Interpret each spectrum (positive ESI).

{"Spectrum": "F1", "PrecMz": 341.3170, "PrecursorCharge": "1+", "mzs": [86.0606, 103.0870, 85.0766, 282.2791, 281.2950, 341.3172, 95.0860, 109.1015, 81.0705, 296.2948, 299.3050, 121.1014, 323.3056, 107.0859], "intensities": [100.0, 59.4, 40.1, 23.3, 21.4, 15.6, 5.3, 4.5, 3.8, 3.6, 3.4, 3.1, 2.9, 2.4], "label": ["C4H8NO+", "C4H11N2O+", "C4H9N2+", "C18H36NO+ (loss of C2H5NO)", "C18H37N2+ (loss of C2H4O2)", "C20H41N2O2+ (precursor)", "C7H11+", "C8H13+", "", "", "", "", "", ""]}
-> Likely formula C20H40N2O2 ([M+H]+, ion C20H41N2O2+). Estimated probability 0.97. Retention 5.9 min.
Chance of each structure for C20H40N2O2 [M+H]+: CCCCCCCCCCCCCCCC(=O)NCCNC(C)=O (in silico): 0.20; other: 0.80

{"Spectrum": "F2", "PrecMz": 197.1537, "PrecursorCharge": "1+", "mzs": [197.1537, 141.0911, 95.0860, 105.0339, 109.1015, 123.0807, 137.0962, 83.0497, 151.1482, 127.0757, 139.0755, 121.1012, 119.0494, 179.1431], "intensities": [100.0, 85.5, 11.6, 8.4, 7.7, 7.2, 5.5, 4.6, 4.4, 4.2, 3.5, 3.4, 3.1, 3.0], "label": ["C12H21O2+ (precursor)", "C8H13O2+ (loss of C4H8)", "C7H11+", "", "C8H13+ (loss of C4H8O2)", "C8H11O+ (loss of C4H10O)", "C9H13O+ (loss of C3H8O)", "C5H7O+", "C11H19+ (loss of CH2O2)", "C7H11O2+ (loss of C5H10)", "C8H11O2+ (loss of C4H10)", "", "", ""]}
-> Composition C12H21O2+; not identified further. Estimated probability 1.00. Retention 5.8 min.

{"Spectrum": "F3", "PrecMz": 277.1799, "PrecursorCharge": "1+", "mzs": [165.0548, 147.0442, 221.1174, 203.1068, 277.1789, 89.0605, 123.0805, 259.1697, 259.1145, 235.1700, 236.1747, 121.1021, 95.0861, 107.0860], "intensities": [100.0, 66.5, 52.9, 20.3, 18.9, 7.9, 6.8, 5.7, 5.3, 4.8, 4.5, 4.4, 4.3, 3.8], "label": ["C9H9O3+", "C9H7O2+", "C13H17O3+ (loss of C4H8)", "C13H15O2+ (loss of C4H10O)", "C17H25O3+ (precursor)", "", "C8H11O+", "C17H23O2+ (loss of H2O)", "", "C15H23O2+ (loss of C2H2O)", "", "C9H13+", "C7H11+", ""]}
-> Composition C17H25O3+; not identified further. Estimated probability 1.00. Retention 5.8 min.

{"Spectrum": "F4", "PrecMz": 396.3315, "PrecursorCharge": "1+", "mzs": [89.0603, 355.3766, 133.0861, 379.3058, 239.1490, 85.1018, 354.3727, 149.0236, 177.1123, 229.2167, 97.1017, 355.1100, 151.0966, 83.0863], "intensities": [100.0, 70.9, 58.8, 45.6, 24.8, 24.7, 15.7, 11.8, 11.7, 9.5, 7.7, 5.9, 4.8, 4.1], "label": ["C4H9O2+", "", "C6H13O3+", "C20H43O6+ (loss of NH3)", "C10H23O6+", "C6H13+", "", "", "C8H17O4+", "", "C7H13+", "", "C6H15O4+", "C6H11+"]}
-> Likely formula C20H42O6 ([M+NH4]+, ion C20H46NO6+). Class: Organooxygen compounds. Estimated probability 0.92. Retention 6.0 min.
Chance of each structure for C20H42O6 [M+NH4]+: 2-[2-[2-[2-(2-decoxyethoxy)ethoxy]ethoxy]ethoxy]ethanol, CCCCCCCCCCOCCOCCOCCOCCOCCO: 0.52; CCCCC(C)CCCCOCCOCCOCCOCCOCCO: 0.06; CCCCCCC(C)CCOCCOCCOCCOCCOCCO: 0.05; CC(C)CCCCCCCOCCOCCOCCOCCOCCO: 0.04; CCCCCC(C)CCCOCCOCCOCCOCCOCCO: 0.04; other: 0.29

{"Spectrum": "F5", "PrecMz": 323.2117, "PrecursorCharge": "1+", "mzs": [91.0547, 323.2117, 198.1277, 282.2216, 181.1012, 106.0655, 120.0811, 83.0861, 282.2784, 95.0861, 109.1015], "intensities": [100.0, 57.2, 50.1, 49.5, 11.5, 6.0, 4.5, 4.1, 4.0, 2.8, 2.3], "label": ["C7H7+", "C21H27N2O+ (precursor)", "C14H16N+", "", "C14H13+", "C7H8N+", "C8H10N+", "C6H11+", "", "", ""]}
-> Likely formula C21H26N2O ([M+H]+, ion C21H27N2O+). Class: Benzene and substituted derivatives. Estimated probability 0.95. Retention 5.9 min.
Chance of each structure for C21H26N2O [M+H]+: 3-Cyclohexyl-1,1-dibenzylurea, O=C(NC1CCCCC1)N(Cc1ccccc1)Cc1ccccc1: 0.33; other: 0.67

{"Spectrum": "F6", "PrecMz": 421.2316, "PrecursorCharge": "1+", "mzs": [421.2329, 321.1438, 146.9819, 221.0550, 203.0445, 109.1017, 227.2010, 141.0887, 123.0808, 95.0861, 361.2708, 81.0706, 123.1173, 97.0653], "intensities": [100.0, 27.4, 27.0, 9.3, 5.7, 2.0, 1.8, 1.7, 1.7, 1.5, 1.3, 0.9, 0.9, 0.8], "label": ["C18H39NaO7P+ (precursor)", "C12H27NaO6P+", "C2H5NaO4P+", "C6H15NaO5P+", "C6H13NaO4P+", "C8H13+", "C14H27O2+", "C6H14NaO2+", "C8H11O+", "C7H11+", "", "", "", ""]}
-> Likely formula C18H39O7P ([M+Na]+, ion C18H39NaO7P+). Class: Organic phosphoric acids and derivatives. Estimated probability 0.98. Retention 6.0 min.
Chance of each structure for C18H39O7P [M+Na]+: Tri(butoxyethyl)phosphate, CCCCOCCOP(=O)(OCCOCCCC)OCCOCCCC: 0.17; other: 0.83

{"Spectrum": "F7", "PrecMz": 282.2789, "PrecursorCharge": "1+", "mzs": [282.2791, 240.2686, 83.0861, 97.1017, 111.1172, 85.1018, 125.1328, 95.0861, 81.0704, 103.0395, 109.1014, 139.1481, 85.0288, 149.1326], "intensities": [100.0, 25.8, 17.7, 15.9, 10.1, 5.3, 3.3, 3.1, 2.8, 1.9, 1.7, 1.7, 1.6, 1.6], "label": ["C18H36NO+ (precursor)", "C16H34N+ (loss of C2H2O)", "C6H11+", "C7H13+", "C8H15+", "C6H13+", "C9H17+", "C7H11+", "C6H9+", "", "C8H13+", "C10H19+", "", "C11H17+"]}
-> Composition C18H36NO+; not identified further. Estimated probability 1.00. Retention 5.8 min.

{"Spectrum": "F8", "PrecMz": 300.2899, "PrecursorCharge": "1+", "mzs": [282.2792, 103.0395, 300.2901, 283.2629, 100.0762, 265.2166, 89.0603, 95.0861, 109.1017, 240.2682, 83.0862, 81.0706, 97.1018, 283.1757], "intensities": [100.0, 92.9, 64.9, 34.1, 12.1, 9.9, 9.3, 9.0, 8.6, 8.4, 7.8, 7.8, 7.5, 5.8], "label": ["C18H36NO+ (loss of H2O)", "", "C18H38NO2+ (precursor)", "C18H35O2+ (loss of NH3)", "C5H10NO+", "", "", "C7H11+", "C8H13+", "C16H34N+ (loss of C2H4O2)", "C6H11+", "C6H9+", "C7H13+", ""]}
-> Composition C18H38NO2+; not identified further. Estimated probability 0.99. Retention 5.8 min.

{"Spectrum": "F9", "PrecMz": 352.3057, "PrecursorCharge": "1+", "mzs": [89.0603, 335.2791, 133.0861, 195.1229, 85.1018, 177.1123, 185.1539, 107.0707, 229.2164, 151.0965, 155.1432, 83.0862, 149.0235, 123.1170], "intensities": [100.0, 55.6, 42.0, 37.2, 22.0, 10.7, 7.0, 6.7, 5.9, 5.6, 4.3, 4.3, 2.8, 2.6], "label": ["", "C18H39O5+ (loss of NH3)", "", "C8H19O5+", "C6H13+", "", "C11H21O2+", "C4H11O3+", "", "C6H15O4+", "C10H19O+", "C6H11+", "", ""]}
-> Likely formula C18H38O5 ([M+NH4]+, ion C18H42NO5+). Class: Organooxygen compounds. Estimated probability 0.99. Retention 6.0 min.
Chance of each structure for C18H38O5 [M+NH4]+: 2-[2-[2-(2-decoxyethoxy)ethoxy]ethoxy]ethanol, CCCCCCCCCCOCCOCCOCCOCCO: 0.37; 2-[2-[2-[2-(8-methylnonoxy)ethoxy]ethoxy]ethoxy]ethanol, CC(C)CCCCCCCOCCOCCOCCOCCO: 0.05; other: 0.58

{"Spectrum": "F10", "PrecMz": 291.2526, "PrecursorCharge": "1+", "mzs": [89.0603, 151.0967, 85.1018, 133.0861, 109.1016, 95.0861, 250.1796, 123.0244, 107.0706, 123.1173, 83.0862, 151.1482, 167.1068, 121.1014], "intensities": [100.0, 32.5, 22.6, 21.2, 12.9, 6.8, 5.2, 5.1, 4.9, 4.0, 3.4, 3.4, 3.3, 2.6], "label": ["", "C6H15O4+", "C6H13+", "", "C8H13+", "C7H11+", "", "", "C4H11O3+", "", "", "", "", ""]}
-> Likely formula C16H34O4 ([M+H]+, ion C16H35O4+). Class: Organooxygen compounds. Estimated probability 0.96. Retention 6.0 min.
Chance of each structure for C16H34O4 [M+H]+: 2-[2-(2-decoxyethoxy)ethoxy]ethanol, CCCCCCCCCCOCCOCCOCCO: 0.30; 2-[2-[2-(8-methylnonoxy)ethoxy]ethoxy]ethanol, CC(C)CCCCCCCOCCOCCOCCO: 0.16; 2-[2-[2-(7-methylnonoxy)ethoxy]ethoxy]ethanol, CCC(C)CCCCCCOCCOCCOCCO: 0.06; 2-[2-[2-(3-methylnonoxy)ethoxy]ethoxy]ethanol, CCCCCCC(C)CCOCCOCCOCCO: 0.06; other: 0.42

{"Spectrum": "F11", "PrecMz": 399.2513, "PrecursorCharge": "1+", "mzs": [199.0731, 299.1619, 101.0966, 83.0862, 143.0105, 381.3162, 296.2948, 98.9847, 399.2482, 149.0237, 109.1015, 95.0860, 125.0002, 121.1015], "intensities": [100.0, 39.0, 29.0, 24.5, 13.0, 11.9, 11.6, 11.2, 9.8, 8.5, 6.7, 6.5, 5.9, 5.1], "label": ["C6H16O5P+", "C12H28O6P+", "C6H13O+", "C6H11+", "C2H8O5P+", "", "", "H4O4P+", "C18H40O7P+ (precursor)", "", "", "", "C2H6O4P+", ""]}
-> C18H39O7P, [M+H]+: Tri(butoxyethyl)phosphate or an isomer (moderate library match). CCCCOCCOP(=O)(OCCOCCCC)OCCOCCCC. (Organic phosphoric acids and derivatives). Retention 5.8 min.

{"Spectrum": "F12", "PrecMz": 391.3429, "PrecursorCharge": "1+", "mzs": [89.0603, 85.1018, 149.0235, 133.0860, 97.1017, 131.1067, 87.0446, 83.0862, 257.2484, 99.1175, 123.0806, 195.1223, 109.1017, 117.0916], "intensities": [100.0, 50.4, 48.0, 12.8, 11.3, 9.0, 8.5, 7.2, 6.3, 5.9, 5.9, 5.8, 5.7, 5.5], "label": ["", "C6H13+", "", "", "C7H13+", "C7H15O2+", "C4H7O2+", "C6H11+", "C16H33O2+", "C7H15+", "C8H11O+", "C8H19O5+", "C8H13+", "C6H13O2+"]}
-> Likely formula C22H46O5 ([M+H]+, ion C22H47O5+). Class: Organooxygen compounds. Estimated probability 0.96. Retention 6.1 min.
Chance of each structure for C22H46O5 [M+H]+: CCCCCCCCCCCCOCCOCCOCC(C)OCC(C)O (in silico): 0.13; CCCCCCCCCCCCOCC(C)OCC(C)OCCOCCO: 0.11; other: 0.76

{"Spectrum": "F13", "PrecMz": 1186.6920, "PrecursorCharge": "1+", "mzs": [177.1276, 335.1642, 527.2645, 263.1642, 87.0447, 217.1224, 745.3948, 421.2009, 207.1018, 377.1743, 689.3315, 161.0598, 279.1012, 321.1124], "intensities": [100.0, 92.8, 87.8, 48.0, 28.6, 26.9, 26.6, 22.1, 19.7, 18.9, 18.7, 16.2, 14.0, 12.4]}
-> Not annotated. Retention 6.0 min.

{"Spectrum": "F14", "PrecMz": 296.2943, "PrecursorCharge": "1+", "mzs": [296.2949, 254.2843, 97.1017, 83.0862, 111.1172, 85.1018, 95.0861, 125.1327, 109.1016, 81.0706, 278.2196, 135.1169, 121.1017, 139.1484], "intensities": [100.0, 39.3, 23.5, 21.3, 13.9, 12.1, 5.8, 5.4, 4.3, 4.0, 3.5, 2.9, 2.9, 2.5], "label": ["C19H38NO+ (precursor)", "C17H36N+ (loss of C2H2O)", "C7H13+", "C6H11+", "C8H15+", "C6H13+", "C7H11+", "C9H17+", "C8H13+", "C6H9+", "", "C10H15+", "C9H13+", "C10H19+"]}
-> Composition C19H38NO+; not identified further. Estimated probability 1.00. Retention 5.8 min.

{"Spectrum": "F15", "PrecMz": 418.3320, "PrecursorCharge": "1+", "mzs": [400.3211, 119.0494, 136.0757, 83.0861, 232.1333, 97.1016, 218.1176, 246.1488, 95.0860, 204.1019, 81.0705, 91.0547, 265.2525, 135.1169], "intensities": [100.0, 80.6, 34.8, 6.2, 6.1, 5.5, 5.4, 4.7, 4.6, 3.8, 3.7, 3.5, 3.4, 3.3], "label": ["C26H42NO2+ (loss of H2O)", "C8H7O+", "C8H10NO+", "C6H11+", "C14H18NO2+", "C7H13+", "C13H16NO2+", "C15H20NO2+", "C7H11+", "C12H14NO2+", "C6H9+", "", "C18H33O+", "C10H15+"]}
-> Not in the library, but it fragments like 3-hydroxyoctadecanoyl phenethylamine (CCCCCCCCCCCCCCCC(O)CC(=O)NCCc1ccccc1) offset by +13.9793 = +O -H2. Likely C26H43NO3, observed as [M+H]+. Reads as CH2 oxidized to a carbonyl. Treat the relationship as a lead only. Retention 6.1 min.

{"Spectrum": "F16", "PrecMz": 400.3199, "PrecursorCharge": "1+", "mzs": [119.0494, 400.3206, 136.0758, 95.0860, 111.1171, 83.0861, 97.1016, 109.1015, 232.1331, 81.0705, 218.1175, 246.1488, 135.1170, 91.0548], "intensities": [100.0, 55.2, 33.1, 8.7, 8.5, 8.3, 7.5, 6.5, 6.1, 5.8, 5.5, 4.8, 4.6, 4.3], "label": ["C8H7O+", "C26H42NO2+ (precursor)", "C8H10NO+", "C7H11+", "C8H15+", "C6H11+", "C7H13+", "C8H13+", "C14H18NO2+", "C6H9+", "C13H16NO2+", "C15H20NO2+", "C10H15+", ""]}
-> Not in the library, but it fragments like FA 18:1 amide of phenethylamine offset by +13.9793 = +O -H2. Formula C26H41NO2, [M+H]+. Likely change: CH2 oxidized to a carbonyl. The link is tentative. Possibly an in-source product of F15. Retention 6.1 min.

{"Spectrum": "F17", "PrecMz": 406.2798, "PrecursorCharge": "1+", "mzs": [185.0810, 129.0185, 259.1541, 365.1351, 87.0447, 157.0131, 101.0602, 103.0395, 111.1173, 97.0653, 99.1172, 365.1734, 95.0861, 364.3569], "intensities": [100.0, 81.1, 35.8, 10.9, 7.7, 5.5, 5.3, 5.3, 5.2, 4.7, 4.2, 4.0, 3.6, 3.6], "label": ["C9H13O4+", "C5H5O4+", "C13H23O5+", "", "C4H7O2+", "C6H5O5+", "C5H9O2+", "C4H7O3+", "C8H15+", "C6H9O+", "C7H15+", "", "", ""]}
-> Likely formula C20H36O7 ([M+NH4]+, ion C20H40NO7+). Class: Carboxylic acids and derivatives. Estimated probability 0.95. Retention 6.0 min.
Chance of each structure for C20H36O7 [M+NH4]+: CCCCCCOC(=O)C(O)(CC(=O)OCCCC)CC(=O)OCCCC: 0.28; CCCCCCOC(=O)CC(O)(CC(=O)OCCCC)C(=O)OCCCC (in silico): 0.15; tributyl 2-ethoxypropane-1,2,3-tricarboxylate, CCCCOC(=O)CC(CC(=O)OCCCC)(OCC)C(=O)OCCCC: 0.04; other: 0.53

{"Spectrum": "F18", "PrecMz": 408.3681, "PrecursorCharge": "1+", "mzs": [89.0603, 85.1018, 391.3419, 133.0860, 195.1228, 257.2475, 131.1068, 315.2894, 97.1017, 87.0446, 111.1172, 99.1173, 83.0861, 103.0758], "intensities": [100.0, 43.7, 28.6, 21.7, 17.7, 15.1, 12.8, 12.2, 9.8, 8.3, 6.4, 6.4, 6.3, 6.0], "label": ["", "C6H13+", "C22H47O5+ (loss of NH3)", "", "C8H19O5+", "", "C7H15O2+", "C19H39O3+ (loss of C3H11NO2)", "C7H13+", "C4H7O2+", "C8H15+", "C7H15+", "C6H11+", "C5H11O2+"]}
-> Likely formula C22H46O5 ([M+NH4]+, ion C22H50NO5+). Class: Organooxygen compounds. Estimated probability 0.97. Retention 6.1 min.
Chance of each structure for C22H46O5 [M+NH4]+: CCCCCCCCCCCCOCCOCCOCC(C)OCC(C)O (in silico): 0.05; 2-[2-[2-(2-tetradecoxyethoxy)ethoxy]ethoxy]ethanol, CCCCCCCCCCCCCCOCCOCCOCCOCCO: 0.05; other: 0.90

{"Spectrum": "F19", "PrecMz": 378.2489, "PrecursorCharge": "1+", "mzs": [129.0184, 185.0809, 259.1540, 157.0132, 139.0026, 111.0080], "intensities": [100.0, 88.0, 20.9, 6.8, 5.3, 3.1], "label": ["C5H5O4+", "C9H13O4+", "C13H23O5+", "C6H5O5+", "", "C5H3O3+"]}
-> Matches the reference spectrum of Tributyl citrate. Formula C18H32O7, ion [M+NH4]+, structure C(=O)(CC(O)(CC(=O)OCCCC)C(=O)OCCCC)OCCCC. Compound class: Carboxylic acids and derivatives. Retention 6.0 min.

{"Spectrum": "F20", "PrecMz": 366.3208, "PrecursorCharge": "1+", "mzs": [89.0603, 195.1228, 133.0861, 349.2950, 85.1018, 177.1122, 151.0966, 107.0707, 97.1017], "intensities": [100.0, 86.1, 52.3, 36.1, 16.5, 12.7, 9.8, 8.0, 2.2], "label": ["", "C8H19O5+", "", "C19H41O5+ (loss of NH3)", "C6H13+", "", "C6H15O4+", "C4H11O3+", ""]}
-> Likely formula C19H40O5 ([M+NH4]+, ion C19H44NO5+). Class: Organooxygen compounds. Estimated probability 0.99. Retention 6.1 min.
Chance of each structure for C19H40O5 [M+NH4]+: 2-[2-[2-(2-undecoxyethoxy)ethoxy]ethoxy]ethanol, CCCCCCCCCCCOCCOCCOCCOCCO: 0.49; other: 0.51

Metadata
Mass spectrometer: Q Exactive
Study design: The design appears to include several culture groups (coded 1, 2 and C) with blanks and a pooled QC.
Run type: blank
Title: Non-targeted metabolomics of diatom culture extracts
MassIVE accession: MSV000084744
